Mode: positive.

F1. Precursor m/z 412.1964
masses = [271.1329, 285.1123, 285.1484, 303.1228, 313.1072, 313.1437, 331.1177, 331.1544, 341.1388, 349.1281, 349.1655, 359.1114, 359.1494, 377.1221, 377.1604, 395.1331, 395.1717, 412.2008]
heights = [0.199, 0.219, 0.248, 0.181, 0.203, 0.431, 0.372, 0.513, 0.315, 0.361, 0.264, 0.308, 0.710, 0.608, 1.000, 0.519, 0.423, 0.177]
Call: C20H30NO8+; most likely C20H26O8 as [M+NH4]+. No structure assigned. Retention 295 s.
Annotated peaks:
- 271.1329 C17H19O3+ (C3H11NO5 lost)
- 285.1123 C17H17O4+ (C3H13NO4 lost)
- 285.1484 C18H21O3+ (C2H9NO5 lost)
- 303.1228 C17H19O5+ (C3H11NO3 lost)
- 313.1072 C18H17O5+ (C2H13NO3 lost)
- 313.1437 C19H21O4+ (CH9NO4 lost)
- 331.1177 C18H19O6+ (C2H11NO2 lost)
- 331.1544 C19H23O5+ (CH7NO3 lost)
- 341.1388 C20H21O5+ (H9NO3 lost)
- 349.1281 C18H21O7+ (C2H9NO lost)
- 349.1655 C19H25O6+ (CH5NO2 lost)
- 359.1494 C20H23O6+ (2 H2O + NH3 lost)
- 377.1604 C20H25O7+ (H2O + NH3 lost)
- 412.2008 C20H30NO8+ (precursor)

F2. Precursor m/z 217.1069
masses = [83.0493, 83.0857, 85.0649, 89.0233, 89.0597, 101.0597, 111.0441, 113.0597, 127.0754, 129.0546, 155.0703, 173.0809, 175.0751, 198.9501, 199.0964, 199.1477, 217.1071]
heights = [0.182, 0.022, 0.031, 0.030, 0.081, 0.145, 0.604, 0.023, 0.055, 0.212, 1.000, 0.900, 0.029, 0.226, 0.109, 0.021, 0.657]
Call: Composition C10H17O5+; not identified further. Retention 282 s.
Annotated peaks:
- 83.0493 C5H7O+ (C5H10O4 lost)
- 89.0597 C4H9O2+ (C6H8O3 lost)
- 101.0597 C5H9O2+ (C5H8O3 lost)
- 111.0441 C6H7O2+ (C4H10O3 lost)
- 127.0754 C7H11O2+ (C3H6O3 lost)
- 129.0546 C6H9O3+ (C4H8O2 lost)
- 155.0703 C8H11O3+ (C2H6O2 lost)
- 173.0809 C8H13O4+ (C2H4O lost)
- 199.0964 C10H15O4+ (H2O lost)
- 217.1071 C10H17O5+ (precursor)

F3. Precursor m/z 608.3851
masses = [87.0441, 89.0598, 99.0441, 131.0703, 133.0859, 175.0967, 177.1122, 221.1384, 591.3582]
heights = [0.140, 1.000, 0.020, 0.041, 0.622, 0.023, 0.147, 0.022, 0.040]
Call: Formula C26H54O14, ion [M+NH4]+. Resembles HO-PEG13-OH (OCCOCCOCCOCCOCCOCCOCCOCCOCCOCCOCCOCCOCCO) but not peak for peak; possibly an isomer. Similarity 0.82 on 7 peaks. Retention 274 s.
Annotated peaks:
- 87.0441 C4H7O2+
- 89.0598 C4H9O2+
- 133.0859 C6H13O3+
- 177.1122 C8H17O4+
- 221.1384 C10H21O5+

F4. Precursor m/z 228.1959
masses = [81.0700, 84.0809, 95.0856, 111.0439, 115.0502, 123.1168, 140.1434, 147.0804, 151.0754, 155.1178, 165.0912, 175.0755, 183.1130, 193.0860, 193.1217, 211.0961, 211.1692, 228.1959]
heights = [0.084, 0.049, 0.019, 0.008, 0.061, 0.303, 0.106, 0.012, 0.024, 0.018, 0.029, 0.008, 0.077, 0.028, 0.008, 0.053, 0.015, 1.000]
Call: Composition C13H26NO2+; not identified further. Retention 272 s.
Annotated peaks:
- 81.0700 C6H9+ (C7H17NO2 lost)
- 84.0809 C5H10N+ (C8H16O2 lost)
- 95.0856 C7H11+ (C6H15NO2 lost)
- 123.1168 C9H15+ (C4H11NO2 lost)
- 140.1434 C9H18N+ (C4H8O2 lost)
- 211.1692 C13H23O2+ (NH3 lost)
- 228.1959 C13H26NO2+ (precursor)

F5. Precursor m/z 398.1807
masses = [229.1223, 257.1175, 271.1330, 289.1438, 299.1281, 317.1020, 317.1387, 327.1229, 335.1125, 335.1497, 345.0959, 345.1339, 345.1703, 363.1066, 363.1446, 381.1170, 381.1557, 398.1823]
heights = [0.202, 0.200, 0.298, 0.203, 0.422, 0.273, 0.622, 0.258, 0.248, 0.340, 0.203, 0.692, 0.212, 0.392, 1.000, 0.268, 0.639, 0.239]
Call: Composition C19H28NO8+; not identified further. Retention 267 s.
Annotated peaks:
- 229.1223 C15H17O2+ (C4H11NO6 lost)
- 257.1175 C16H17O3+ (C3H11NO5 lost)
- 271.1330 C17H19O3+ (C2H9NO5 lost)
- 289.1438 C17H21O4+ (C2H7NO4 lost)
- 299.1281 C18H19O4+ (CH9NO4 lost)
- 317.1020 C17H17O6+ (C2H11NO2 lost)
- 317.1387 C18H21O5+ (CH7NO3 lost)
- 327.1229 C19H19O5+ (H9NO3 lost)
- 335.1125 C17H19O7+ (C2H9NO lost)
- 335.1497 C18H23O6+ (CH5NO2 lost)
- 345.1339 C19H21O6+ (2 H2O + NH3 lost)
- 363.1446 C19H23O7+ (H2O + NH3 lost)
- 381.1557 C19H25O8+ (NH3 lost)
- 398.1823 C19H28NO8+ (precursor)

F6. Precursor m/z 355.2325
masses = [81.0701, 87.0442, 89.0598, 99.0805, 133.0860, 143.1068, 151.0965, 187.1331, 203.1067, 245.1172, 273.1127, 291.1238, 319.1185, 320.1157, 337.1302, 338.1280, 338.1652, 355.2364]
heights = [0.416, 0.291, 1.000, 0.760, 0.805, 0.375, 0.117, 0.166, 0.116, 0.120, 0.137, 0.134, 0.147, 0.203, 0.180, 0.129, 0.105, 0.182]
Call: C16H35O8+; most likely C16H34O8 as [M+H]+. No structure assigned. Retention 275 s.
Annotated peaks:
- 81.0701 C6H9+
- 87.0442 C4H7O2+
- 89.0598 C4H9O2+
- 99.0805 C6H11O+
- 133.0860 C6H13O3+
- 143.1068 C8H15O2+
- 151.0965 C6H15O4+
- 187.1331 C10H19O3+ (C6H16O5 lost)
- 355.2364 C16H35O8+ (precursor)

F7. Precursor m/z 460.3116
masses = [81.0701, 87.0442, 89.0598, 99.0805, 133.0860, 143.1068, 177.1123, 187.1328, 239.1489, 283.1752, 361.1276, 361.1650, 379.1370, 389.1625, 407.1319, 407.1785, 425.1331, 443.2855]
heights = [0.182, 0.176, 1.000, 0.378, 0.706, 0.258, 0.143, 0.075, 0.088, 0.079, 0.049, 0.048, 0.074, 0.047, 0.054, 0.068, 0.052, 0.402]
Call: C20H46NO10+; most likely C20H42O10 as [M+NH4]+. No structure assigned. Likely class: Organooxygen compounds. Retention 295 s.
Annotated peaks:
- 81.0701 C6H9+
- 87.0442 C4H7O2+
- 89.0598 C4H9O2+
- 99.0805 C6H11O+
- 133.0860 C6H13O3+
- 143.1068 C8H15O2+
- 177.1123 C8H17O4+
- 187.1328 C10H19O3+
- 239.1489 C10H23O6+
- 283.1752 C12H27O7+ (C8H19NO3 lost)
- 443.2855 C20H43O10+ (NH3 lost)

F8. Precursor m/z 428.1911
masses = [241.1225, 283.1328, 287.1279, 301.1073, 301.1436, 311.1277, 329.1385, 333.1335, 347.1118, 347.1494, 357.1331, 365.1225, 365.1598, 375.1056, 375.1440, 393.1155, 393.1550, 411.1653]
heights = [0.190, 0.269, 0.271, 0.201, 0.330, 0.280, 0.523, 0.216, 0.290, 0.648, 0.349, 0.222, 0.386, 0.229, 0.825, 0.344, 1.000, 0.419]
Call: C20H30NO9+; most likely C20H26O9 as [M+NH4]+. No structure assigned. Retention 291 s.
Annotated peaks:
- 283.1328 C18H19O3+ (C2H11NO6 lost)
- 287.1279 C17H19O4+ (C3H11NO5 lost)
- 301.1073 C17H17O5+ (C3H13NO4 lost)
- 301.1436 C18H21O4+ (C2H9NO5 lost)
- 311.1277 C19H19O4+ (CH11NO5 lost)
- 329.1385 C19H21O5+ (CH9NO4 lost)
- 333.1335 C18H21O6+ (C2H9NO3 lost)
- 347.1118 C18H19O7+ (C2H11NO2 lost)
- 347.1494 C19H23O6+ (CH7NO3 lost)
- 357.1331 C20H21O6+ (H9NO3 lost)
- 365.1225 C18H21O8+ (C2H9NO lost)
- 365.1598 C19H25O7+ (CH5NO2 lost)
- 375.1440 C20H23O7+ (2 H2O + NH3 lost)
- 393.1550 C20H25O8+ (H2O + NH3 lost)
- 411.1653 C20H27O9+ (NH3 lost)

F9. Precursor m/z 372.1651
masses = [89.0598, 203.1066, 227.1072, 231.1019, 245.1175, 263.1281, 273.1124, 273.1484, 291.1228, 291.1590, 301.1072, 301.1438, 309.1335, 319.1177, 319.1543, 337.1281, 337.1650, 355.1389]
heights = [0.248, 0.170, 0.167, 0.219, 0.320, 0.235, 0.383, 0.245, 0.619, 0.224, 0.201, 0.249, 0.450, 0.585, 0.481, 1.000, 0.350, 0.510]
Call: C17H26NO8+; most likely C17H22O8 as [M+NH4]+. No structure assigned. Retention 280 s.
Annotated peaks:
- 89.0598 C4H9O2+
- 203.1066 C13H15O2+ (C4H11NO6 lost)
- 227.1072 C15H15O2+ (C2H11NO6 lost)
- 231.1019 C14H15O3+ (C3H11NO5 lost)
- 245.1175 C15H17O3+ (C2H9NO5 lost)
- 263.1281 C15H19O4+ (C2H7NO4 lost)
- 273.1124 C16H17O4+ (CH9NO4 lost)
- 291.1228 C16H19O5+ (CH7NO3 lost)
- 301.1072 C17H17O5+ (H9NO3 lost)
- 309.1335 C16H21O6+ (CH5NO2 lost)
- 319.1177 C17H19O6+ (2 H2O + NH3 lost)
- 337.1281 C17H21O7+ (H2O + NH3 lost)
- 355.1389 C17H23O8+ (NH3 lost)

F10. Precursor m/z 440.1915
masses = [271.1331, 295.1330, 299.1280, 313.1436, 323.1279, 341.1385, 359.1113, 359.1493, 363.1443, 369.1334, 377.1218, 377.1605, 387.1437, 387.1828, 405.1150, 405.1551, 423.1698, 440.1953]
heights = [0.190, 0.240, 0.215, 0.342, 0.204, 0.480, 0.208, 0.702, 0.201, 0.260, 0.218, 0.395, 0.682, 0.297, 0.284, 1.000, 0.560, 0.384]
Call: C21H30NO9+; most likely C21H26O9 as [M+NH4]+. No structure assigned. Retention 296 s.
Annotated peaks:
- 271.1331 C17H19O3+ (C4H11NO6 lost)
- 295.1330 C19H19O3+ (C2H11NO6 lost)
- 299.1280 C18H19O4+ (C3H11NO5 lost)
- 313.1436 C19H21O4+ (C2H9NO5 lost)
- 323.1279 C20H19O4+ (CH11NO5 lost)
- 341.1385 C20H21O5+ (CH9NO4 lost)
- 359.1493 C20H23O6+ (CH7NO3 lost)
- 363.1443 C19H23O7+ (C2H7NO2 lost)
- 369.1334 C21H21O6+ (H9NO3 lost)
- 377.1605 C20H25O7+ (CH5NO2 lost)
- 387.1437 C21H23O7+ (2 H2O + NH3 lost)
- 405.1551 C21H25O8+ (H2O + NH3 lost)
- 440.1953 C21H30NO9+ (precursor)

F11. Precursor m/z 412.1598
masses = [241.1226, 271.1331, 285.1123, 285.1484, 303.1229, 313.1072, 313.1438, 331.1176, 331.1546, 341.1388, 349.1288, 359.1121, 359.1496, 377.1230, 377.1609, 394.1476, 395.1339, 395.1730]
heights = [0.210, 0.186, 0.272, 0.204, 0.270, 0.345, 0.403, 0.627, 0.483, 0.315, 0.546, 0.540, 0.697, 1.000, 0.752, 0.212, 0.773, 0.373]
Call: C19H26NO9+; most likely C19H22O9 as [M+NH4]+. No structure assigned. Retention 265 s.
Annotated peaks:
- 241.1226 C16H17O2+ (C3H9NO7 lost)
- 271.1331 C17H19O3+ (C2H7NO6 lost)
- 285.1123 C17H17O4+ (C2H9NO5 lost)
- 285.1484 C18H21O3+ (CH5NO6 lost)
- 303.1229 C17H19O5+ (C2H7NO4 lost)
- 313.1072 C18H17O5+ (CH9NO4 lost)
- 331.1176 C18H19O6+ (CH7NO3 lost)
- 349.1288 C18H21O7+ (CH5NO2 lost)
- 359.1121 C19H19O7+ (2 H2O + NH3 lost)
- 377.1230 C19H21O8+ (H2O + NH3 lost)
- 395.1339 C19H23O9+ (NH3 lost)

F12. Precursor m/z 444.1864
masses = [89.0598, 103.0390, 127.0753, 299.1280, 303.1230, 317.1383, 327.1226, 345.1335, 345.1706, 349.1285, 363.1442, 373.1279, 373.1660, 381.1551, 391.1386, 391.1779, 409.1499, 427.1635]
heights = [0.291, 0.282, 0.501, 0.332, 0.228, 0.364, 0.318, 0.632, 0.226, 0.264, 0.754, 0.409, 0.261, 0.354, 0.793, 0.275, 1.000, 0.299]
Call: C20H30NO10+; most likely C20H26O10 as [M+NH4]+. No structure assigned. Retention 279 s.
Annotated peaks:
- 89.0598 C4H9O2+
- 103.0390 C4H7O3+
- 127.0753 C7H11O2+
- 299.1280 C18H19O4+ (C2H11NO6 lost)
- 303.1230 C17H19O5+ (C3H11NO5 lost)
- 317.1383 C18H21O5+ (C2H9NO5 lost)
- 327.1226 C19H19O5+ (CH11NO5 lost)
- 345.1335 C19H21O6+ (CH9NO4 lost)
- 349.1285 C18H21O7+ (C2H9NO3 lost)
- 363.1442 C19H23O7+ (CH7NO3 lost)
- 373.1279 C20H21O7+ (H9NO3 lost)
- 381.1551 C19H25O8+ (CH5NO2 lost)
- 391.1386 C20H23O8+ (2 H2O + NH3 lost)
- 409.1499 C20H25O9+ (H2O + NH3 lost)

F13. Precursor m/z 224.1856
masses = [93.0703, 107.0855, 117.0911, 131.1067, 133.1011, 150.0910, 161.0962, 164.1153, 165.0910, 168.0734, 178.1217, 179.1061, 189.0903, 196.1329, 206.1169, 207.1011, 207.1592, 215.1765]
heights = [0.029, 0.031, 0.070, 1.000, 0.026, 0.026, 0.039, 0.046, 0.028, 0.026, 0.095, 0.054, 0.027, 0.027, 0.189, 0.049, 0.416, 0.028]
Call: C10H26NO4+; most likely C10H22O4 as [M+NH4]+. No structure assigned. Likely class: Organooxygen compounds. Retention 293 s.
Structure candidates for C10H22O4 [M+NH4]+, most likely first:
- COCC(C)OCC(C)OCC(C)O (19%)
- 1-[1-(2-methoxypropoxy)propan-2-yloxy]propan-2-ol, COC(C)COCC(C)OCC(C)O (5%)
- 3-[3-(3-methoxypropoxy)propoxy]propan-1-ol, COCCCOCCCOCCCO (4%)
- 1-[2-(2-methoxypropoxy)propoxy]propan-2-ol, COC(C)COC(C)COCC(C)O (4%)
- other (68%)
Annotated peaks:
- 117.0911 C6H13O2+ (C4H13NO2 lost)
- 131.1067 C7H15O2+ (C3H11NO2 lost)
- 207.1592 C10H23O4+ (NH3 lost)

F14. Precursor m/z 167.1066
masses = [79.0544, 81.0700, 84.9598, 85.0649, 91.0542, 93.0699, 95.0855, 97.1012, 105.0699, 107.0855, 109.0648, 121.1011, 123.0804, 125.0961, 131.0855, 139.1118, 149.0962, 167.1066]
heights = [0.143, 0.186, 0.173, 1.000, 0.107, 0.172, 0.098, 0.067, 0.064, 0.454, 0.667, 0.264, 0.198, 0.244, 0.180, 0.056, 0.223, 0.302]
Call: Composition C10H15O2+; not identified further. Retention 265 s.
Annotated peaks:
- 79.0544 C6H7+ (C4H8O2 lost)
- 81.0700 C6H9+ (C4H6O2 lost)
- 85.0649 C5H9O+ (C5H6O lost)
- 91.0542 C7H7+ (C3H8O2 lost)
- 93.0699 C7H9+ (C3H6O2 lost)
- 95.0855 C7H11+ (C3H4O2 lost)
- 97.1012 C7H13+ (C3H2O2 lost)
- 105.0699 C8H9+ (C2H6O2 lost)
- 107.0855 C8H11+ (C2H4O2 lost)
- 109.0648 C7H9O+ (C3H6O lost)
- 121.1011 C9H13+ (CH2O2 lost)
- 123.0804 C8H11O+ (C2H4O lost)
- 125.0961 C8H13O+ (C2H2O lost)
- 131.0855 C10H11+ (2 H2O lost)
- 139.1118 C9H15O+ (CO lost)
- 149.0962 C10H13O+ (H2O lost)
- 167.1066 C10H15O2+ (precursor)

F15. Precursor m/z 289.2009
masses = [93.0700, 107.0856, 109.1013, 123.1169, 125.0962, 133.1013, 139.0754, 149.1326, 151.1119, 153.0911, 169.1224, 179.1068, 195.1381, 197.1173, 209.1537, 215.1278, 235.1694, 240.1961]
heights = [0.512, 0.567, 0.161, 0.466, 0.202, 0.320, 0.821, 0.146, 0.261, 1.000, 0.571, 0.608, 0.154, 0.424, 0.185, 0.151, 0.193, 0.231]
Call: Composition C15H29O5+; not identified further. Retention 288 s.
Annotated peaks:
- 93.0700 C7H9+ (C8H20O5 lost)
- 107.0856 C8H11+ (C7H18O5 lost)
- 109.1013 C8H13+ (C7H16O5 lost)
- 123.1169 C9H15+ (C6H14O5 lost)
- 125.0962 C8H13O+ (C7H16O4 lost)
- 133.1013 C10H13+ (C5H16O5 lost)
- 139.0754 C8H11O2+ (C7H18O3 lost)
- 149.1326 C11H17+ (C4H12O5 lost)
- 151.1119 C10H15O+ (C5H14O4 lost)
- 153.0911 C9H13O2+ (C6H16O3 lost)
- 169.1224 C10H17O2+ (C5H12O3 lost)
- 195.1381 C12H19O2+ (C3H10O3 lost)
- 209.1537 C13H21O2+ (C2H8O3 lost)
- 215.1278 C11H19O4+ (C4H10O lost)
- 235.1694 C15H23O2+ (3 H2O lost)

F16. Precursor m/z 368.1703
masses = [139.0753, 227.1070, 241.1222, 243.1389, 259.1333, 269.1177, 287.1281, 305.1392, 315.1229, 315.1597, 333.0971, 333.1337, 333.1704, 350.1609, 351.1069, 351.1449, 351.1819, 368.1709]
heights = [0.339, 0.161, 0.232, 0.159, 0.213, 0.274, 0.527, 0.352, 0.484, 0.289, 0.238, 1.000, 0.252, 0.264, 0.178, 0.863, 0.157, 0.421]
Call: Composition C18H26NO7+; not identified further. Retention 278 s.
Annotated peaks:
- 139.0753 C8H11O2+
- 227.1070 C15H15O2+ (C3H11NO5 lost)
- 241.1222 C16H17O2+ (C2H9NO5 lost)
- 243.1389 C16H19O2+ (C2H7NO5 lost)
- 259.1333 C16H19O3+ (C2H7NO4 lost)
- 269.1177 C17H17O3+ (CH9NO4 lost)
- 287.1281 C17H19O4+ (CH7NO3 lost)
- 305.1392 C17H21O5+ (CH5NO2 lost)
- 315.1229 C18H19O5+ (2 H2O + NH3 lost)
- 333.1337 C18H21O6+ (H2O + NH3 lost)
- 350.1609 C18H24NO6+ (H2O lost)
- 351.1449 C18H23O7+ (NH3 lost)
- 368.1709 C18H26NO7+ (precursor)

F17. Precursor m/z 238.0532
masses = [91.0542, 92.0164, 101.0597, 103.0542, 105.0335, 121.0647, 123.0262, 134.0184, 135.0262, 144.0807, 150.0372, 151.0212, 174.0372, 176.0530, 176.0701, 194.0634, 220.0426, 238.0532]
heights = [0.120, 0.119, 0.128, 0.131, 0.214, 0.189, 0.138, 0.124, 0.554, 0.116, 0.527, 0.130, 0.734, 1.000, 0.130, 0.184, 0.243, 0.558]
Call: C11H12NO3S+; most likely C11H11NO3S as [M+H]+. No structure assigned. Retention 267 s.
Annotated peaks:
- 91.0542 C7H7+ (C4H5NO3S lost)
- 92.0164 C2H6NOS+ (C9H6O2 lost)
- 101.0597 C5H9O2+ (C6H3NOS lost)
- 103.0542 C8H7+ (C3H5NO3S lost)
- 105.0335 C7H5O+ (C4H7NO2S lost)
- 121.0647 C8H9O+ (C3H3NO2S lost)
- 123.0262 C7H7S+ (C4H5NO3 lost)
- 134.0184 C8H6S+•
- 135.0262 C8H7S+ (C3H5NO3 lost)
- 144.0807 C10H10N+ (CH2O3S lost)
- 150.0372 C8H8NS+ (C3H4O3 lost)
- 151.0212 C8H7OS+ (C3H5NO2 lost)
- 174.0372 C10H8NS+ (CH2O2 + H2O lost)
- 176.0530 C10H10NS+ (CH2O3 lost)
- 176.0701 C10H10NO2+ (CH2OS lost)
- 194.0634 C10H12NOS+ (CO2 lost)
- 220.0426 C11H10NO2S+ (H2O lost)
- 238.0532 C11H12NO3S+ (precursor)

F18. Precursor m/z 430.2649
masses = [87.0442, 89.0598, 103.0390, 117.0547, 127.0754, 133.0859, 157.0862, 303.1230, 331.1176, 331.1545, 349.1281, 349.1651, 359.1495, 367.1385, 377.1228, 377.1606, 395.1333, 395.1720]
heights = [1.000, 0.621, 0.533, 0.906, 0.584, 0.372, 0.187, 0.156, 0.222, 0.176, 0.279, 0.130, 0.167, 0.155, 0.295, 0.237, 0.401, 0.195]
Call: C18H40NO10+; most likely C18H36O10 as [M+NH4]+. No structure assigned. Retention 277 s.
Annotated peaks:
- 87.0442 C4H7O2+
- 89.0598 C4H9O2+
- 103.0390 C4H7O3+
- 117.0547 C5H9O3+
- 127.0754 C7H11O2+
- 133.0859 C6H13O3+
- 157.0862 C8H13O3+

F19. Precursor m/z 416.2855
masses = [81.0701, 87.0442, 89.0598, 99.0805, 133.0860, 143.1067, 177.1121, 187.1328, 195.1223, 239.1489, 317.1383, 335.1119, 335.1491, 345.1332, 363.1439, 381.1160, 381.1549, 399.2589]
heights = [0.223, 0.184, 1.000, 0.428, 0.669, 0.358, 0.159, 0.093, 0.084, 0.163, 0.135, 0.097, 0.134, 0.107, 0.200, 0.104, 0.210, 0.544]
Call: C18H42NO9+; most likely C18H38O9 as [M+NH4]+. No structure assigned. Retention 284 s.
Annotated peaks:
- 81.0701 C6H9+
- 87.0442 C4H7O2+
- 89.0598 C4H9O2+
- 99.0805 C6H11O+
- 133.0860 C6H13O3+
- 143.1067 C8H15O2+
- 177.1121 C8H17O4+
- 187.1328 C10H19O3+
- 195.1223 C8H19O5+
- 239.1489 C10H23O6+ (C8H19NO3 lost)
- 399.2589 C18H39O9+ (NH3 lost)

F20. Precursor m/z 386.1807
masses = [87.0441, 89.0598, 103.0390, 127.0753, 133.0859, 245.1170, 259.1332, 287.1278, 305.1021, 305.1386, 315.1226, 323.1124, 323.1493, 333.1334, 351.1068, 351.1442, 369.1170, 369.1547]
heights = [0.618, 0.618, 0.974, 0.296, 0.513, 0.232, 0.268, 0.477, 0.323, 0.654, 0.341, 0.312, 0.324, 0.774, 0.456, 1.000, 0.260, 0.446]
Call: C18H28NO8+; most likely C18H24O8 as [M+NH4]+. No structure assigned. Retention 269 s.
Annotated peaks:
- 87.0441 C4H7O2+
- 89.0598 C4H9O2+
- 103.0390 C4H7O3+
- 127.0753 C7H11O2+
- 133.0859 C6H13O3+
- 245.1170 C15H17O3+ (C3H11NO5 lost)
- 259.1332 C16H19O3+ (C2H9NO5 lost)
- 287.1278 C17H19O4+ (CH9NO4 lost)
- 305.1021 C16H17O6+ (C2H11NO2 lost)
- 305.1386 C17H21O5+ (CH7NO3 lost)
- 315.1226 C18H19O5+ (H9NO3 lost)
- 323.1124 C16H19O7+ (C2H9NO lost)
- 323.1493 C17H23O6+ (CH5NO2 lost)
- 333.1334 C18H21O6+ (2 H2O + NH3 lost)
- 351.1442 C18H23O7+ (H2O + NH3 lost)
- 369.1547 C18H25O8+ (NH3 lost)

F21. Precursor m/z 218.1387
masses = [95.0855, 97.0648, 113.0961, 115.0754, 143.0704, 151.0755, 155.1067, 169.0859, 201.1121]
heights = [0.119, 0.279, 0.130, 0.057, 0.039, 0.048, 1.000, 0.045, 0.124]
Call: Composition C10H20NO4+; not identified further. Retention 274 s.
Annotated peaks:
- 95.0855 C7H11+ (C3H9NO4 lost)
- 97.0648 C6H9O+ (C4H11NO3 lost)
- 113.0961 C7H13O+ (C3H7NO3 lost)
- 115.0754 C6H11O2+ (C4H9NO2 lost)
- 151.0755 C9H11O2+ (CH9NO2 lost)
- 155.1067 C9H15O2+ (CH5NO2 lost)
- 169.0859 C9H13O3+ (CH7NO lost)
- 201.1121 C10H17O4+ (NH3 lost)

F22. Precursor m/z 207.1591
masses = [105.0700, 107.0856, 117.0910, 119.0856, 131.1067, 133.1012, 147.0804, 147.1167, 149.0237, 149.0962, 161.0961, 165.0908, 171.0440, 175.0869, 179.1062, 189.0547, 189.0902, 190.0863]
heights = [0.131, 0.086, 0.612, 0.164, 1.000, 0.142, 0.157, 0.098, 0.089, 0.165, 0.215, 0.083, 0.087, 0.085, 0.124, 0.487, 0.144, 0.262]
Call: C10H23O4+; most likely C10H22O4 as [M+H]+. No structure assigned. Likely class: Organooxygen compounds. Retention 278 s.
Annotated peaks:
- 105.0700 C8H9+ (C2H14O4 lost)
- 107.0856 C8H11+ (C2H12O4 lost)
- 117.0910 C6H13O2+ (C4H10O2 lost)
- 119.0856 C9H11+ (CH12O4 lost)
- 131.1067 C7H15O2+ (C3H8O2 lost)

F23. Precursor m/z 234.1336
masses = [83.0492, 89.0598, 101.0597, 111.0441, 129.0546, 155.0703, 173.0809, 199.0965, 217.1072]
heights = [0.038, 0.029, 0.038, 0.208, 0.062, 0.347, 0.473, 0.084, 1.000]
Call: Composition C10H20NO5+; not identified further. Retention 291 s.
Annotated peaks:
- 111.0441 C6H7O2+ (C4H13NO3 lost)
- 129.0546 C6H9O3+ (C4H11NO2 lost)
- 155.0703 C8H11O3+ (C2H9NO2 lost)
- 173.0809 C8H13O4+ (C2H7NO lost)
- 199.0965 C10H15O4+ (H2O + NH3 lost)
- 217.1072 C10H17O5+ (NH3 lost)

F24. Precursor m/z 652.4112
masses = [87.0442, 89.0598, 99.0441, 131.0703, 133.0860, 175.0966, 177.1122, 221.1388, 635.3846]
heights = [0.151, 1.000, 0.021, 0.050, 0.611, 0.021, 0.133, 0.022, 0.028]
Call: Level 3: C28H58O15 | [M+NH4]+ | HO-PEG14-OH or isomer | O(CCOCCOCCOCCO)CCOCCOCCOCCOCCOCCOCCOCCOCCOCCO. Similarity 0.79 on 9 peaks. Retention 283 s.
Annotated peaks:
- 87.0442 C4H7O2+
- 89.0598 C4H9O2+
- 131.0703 C6H11O3+
- 133.0860 C6H13O3+
- 175.0966 C8H15O4+
- 177.1122 C8H17O4+
- 221.1388 C10H21O5+

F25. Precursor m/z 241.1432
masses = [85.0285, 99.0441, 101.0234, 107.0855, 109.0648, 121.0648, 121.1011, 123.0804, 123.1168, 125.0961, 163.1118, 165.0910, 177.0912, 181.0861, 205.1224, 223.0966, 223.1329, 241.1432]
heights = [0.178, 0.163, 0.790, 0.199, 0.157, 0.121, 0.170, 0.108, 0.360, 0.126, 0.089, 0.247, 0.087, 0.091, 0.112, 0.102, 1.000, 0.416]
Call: C13H21O4+; most likely C13H20O4 as [M+H]+. No structure assigned. Retention 273 s.
Annotated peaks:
- 85.0285 C4H5O2+ (C9H16O2 lost)
- 99.0441 C5H7O2+ (C8H14O2 lost)
- 101.0234 C4H5O3+ (C9H16O lost)
- 107.0855 C8H11+ (C5H10O4 lost)
- 109.0648 C7H9O+ (C6H12O3 lost)
- 121.0648 C8H9O+ (C5H12O3 lost)
- 121.1011 C9H13+ (C4H8O4 lost)
- 123.0804 C8H11O+ (C5H10O3 lost)
- 123.1168 C9H15+ (C4H6O4 lost)
- 125.0961 C8H13O+ (C5H8O3 lost)
- 163.1118 C11H15O+ (C2H6O3 lost)
- 165.0910 C10H13O2+ (C3H8O2 lost)
- 177.0912 C11H13O2+ (C2H8O2 lost)
- 181.0861 C10H13O3+ (C3H8O lost)
- 205.1224 C13H17O2+ (2 H2O lost)
- 223.1329 C13H19O3+ (H2O lost)
- 241.1432 C13H21O4+ (precursor)

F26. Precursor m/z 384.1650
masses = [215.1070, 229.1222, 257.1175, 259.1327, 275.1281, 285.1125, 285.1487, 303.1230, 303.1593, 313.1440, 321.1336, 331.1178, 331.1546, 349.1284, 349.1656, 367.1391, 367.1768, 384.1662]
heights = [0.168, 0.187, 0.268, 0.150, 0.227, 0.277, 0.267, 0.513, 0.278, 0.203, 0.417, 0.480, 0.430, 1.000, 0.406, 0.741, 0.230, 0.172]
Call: Composition C18H26NO8+; not identified further. Retention 281 s.
Annotated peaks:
- 215.1070 C14H15O2+ (C4H11NO6 lost)
- 229.1222 C15H17O2+ (C3H9NO6 lost)
- 257.1175 C16H17O3+ (C2H9NO5 lost)
- 259.1327 C16H19O3+ (C2H7NO5 lost)
- 275.1281 C16H19O4+ (C2H7NO4 lost)
- 285.1125 C17H17O4+ (CH9NO4 lost)
- 303.1230 C17H19O5+ (CH7NO3 lost)
- 321.1336 C17H21O6+ (CH5NO2 lost)
- 331.1178 C18H19O6+ (2 H2O + NH3 lost)
- 349.1284 C18H21O7+ (H2O + NH3 lost)
- 367.1391 C18H23O8+ (NH3 lost)
- 384.1662 C18H26NO8+ (precursor)

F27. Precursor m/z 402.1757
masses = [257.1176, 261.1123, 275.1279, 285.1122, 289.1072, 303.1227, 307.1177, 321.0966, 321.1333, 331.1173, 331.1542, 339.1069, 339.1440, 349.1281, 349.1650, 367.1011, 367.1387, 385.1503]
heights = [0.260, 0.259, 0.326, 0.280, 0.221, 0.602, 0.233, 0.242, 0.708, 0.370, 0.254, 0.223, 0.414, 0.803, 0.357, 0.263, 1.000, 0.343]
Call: C18H28NO9+; most likely C18H24O9 as [M+NH4]+. No structure assigned. Retention 271 s.
Annotated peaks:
- 257.1176 C16H17O3+ (C2H11NO6 lost)
- 261.1123 C15H17O4+ (C3H11NO5 lost)
- 275.1279 C16H19O4+ (C2H9NO5 lost)
- 285.1122 C17H17O4+ (CH11NO5 lost)
- 289.1072 C16H17O5+ (C2H11NO4 lost)
- 303.1227 C17H19O5+ (CH9NO4 lost)
- 307.1177 C16H19O6+ (C2H9NO3 lost)
- 321.0966 C16H17O7+ (C2H11NO2 lost)
- 321.1333 C17H21O6+ (CH7NO3 lost)
- 331.1173 C18H19O6+ (H9NO3 lost)
- 339.1069 C16H19O8+ (C2H9NO lost)
- 339.1440 C17H23O7+ (CH5NO2 lost)
- 349.1281 C18H21O7+ (2 H2O + NH3 lost)
- 367.1387 C18H23O8+ (H2O + NH3 lost)
- 385.1503 C18H25O9+ (NH3 lost)

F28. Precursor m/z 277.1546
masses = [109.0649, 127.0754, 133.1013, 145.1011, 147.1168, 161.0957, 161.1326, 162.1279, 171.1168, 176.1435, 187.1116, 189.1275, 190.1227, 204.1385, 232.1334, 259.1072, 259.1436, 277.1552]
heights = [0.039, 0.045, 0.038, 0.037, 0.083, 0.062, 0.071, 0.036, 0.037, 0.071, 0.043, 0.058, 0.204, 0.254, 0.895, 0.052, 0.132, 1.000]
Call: C15H21N2O3+; most likely C15H20N2O3 as [M+H]+. No structure assigned. Retention 269 s.
Annotated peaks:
- 109.0649 C7H9O+ (C8H12N2O2 lost)
- 127.0754 C7H11O2+ (C8H10N2O lost)
- 133.1013 C10H13+ (C5H8N2O3 lost)
- 145.1011 C11H13+ (C4H8N2O3 lost)
- 147.1168 C11H15+ (C4H6N2O3 lost)
- 161.0957 C11H13O+ (C4H8N2O2 lost)
- 161.1326 C12H17+ (C3H4N2O3 lost)
- 162.1279 C11H16N+ (C4H5NO3 lost)
- 171.1168 C13H15+ (C2H6N2O3 lost)
- 176.1435 C12H18N+ (C3H3NO3 lost)
- 187.1116 C13H15O+ (C2H6N2O2 lost)
- 189.1275 C13H17O+ (C2H4N2O2 lost)
- 190.1227 C12H16NO+ (C3H5NO2 lost)
- 204.1385 C13H18NO+ (C2H3NO2 lost)
- 232.1334 C14H18NO2+ (CH3NO lost)
- 259.1436 C15H19N2O2+ (H2O lost)
- 277.1552 C15H21N2O3+ (precursor)

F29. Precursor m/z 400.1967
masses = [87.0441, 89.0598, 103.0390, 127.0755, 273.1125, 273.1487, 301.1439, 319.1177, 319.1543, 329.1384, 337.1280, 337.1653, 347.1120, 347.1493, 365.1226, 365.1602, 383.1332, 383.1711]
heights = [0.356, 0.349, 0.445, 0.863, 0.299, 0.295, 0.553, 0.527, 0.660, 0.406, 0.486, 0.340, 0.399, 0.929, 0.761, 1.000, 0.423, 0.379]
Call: C19H30NO8+; most likely C19H26O8 as [M+NH4]+. No structure assigned. Retention 298 s.
Annotated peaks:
- 87.0441 C4H7O2+
- 89.0598 C4H9O2+
- 103.0390 C4H7O3+
- 127.0755 C7H11O2+
- 273.1125 C16H17O4+ (C3H13NO4 lost)
- 273.1487 C17H21O3+ (C2H9NO5 lost)
- 301.1439 C18H21O4+ (CH9NO4 lost)
- 319.1177 C17H19O6+ (C2H11NO2 lost)
- 319.1543 C18H23O5+ (CH7NO3 lost)
- 329.1384 C19H21O5+ (H9NO3 lost)
- 337.1280 C17H21O7+ (C2H9NO lost)
- 337.1653 C18H25O6+ (CH5NO2 lost)
- 347.1493 C19H23O6+ (2 H2O + NH3 lost)
- 365.1602 C19H25O7+ (H2O + NH3 lost)
- 383.1711 C19H27O8+ (NH3 lost)

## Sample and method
Source given for the study: environmental samples
Acquired on: Q Exactive
Study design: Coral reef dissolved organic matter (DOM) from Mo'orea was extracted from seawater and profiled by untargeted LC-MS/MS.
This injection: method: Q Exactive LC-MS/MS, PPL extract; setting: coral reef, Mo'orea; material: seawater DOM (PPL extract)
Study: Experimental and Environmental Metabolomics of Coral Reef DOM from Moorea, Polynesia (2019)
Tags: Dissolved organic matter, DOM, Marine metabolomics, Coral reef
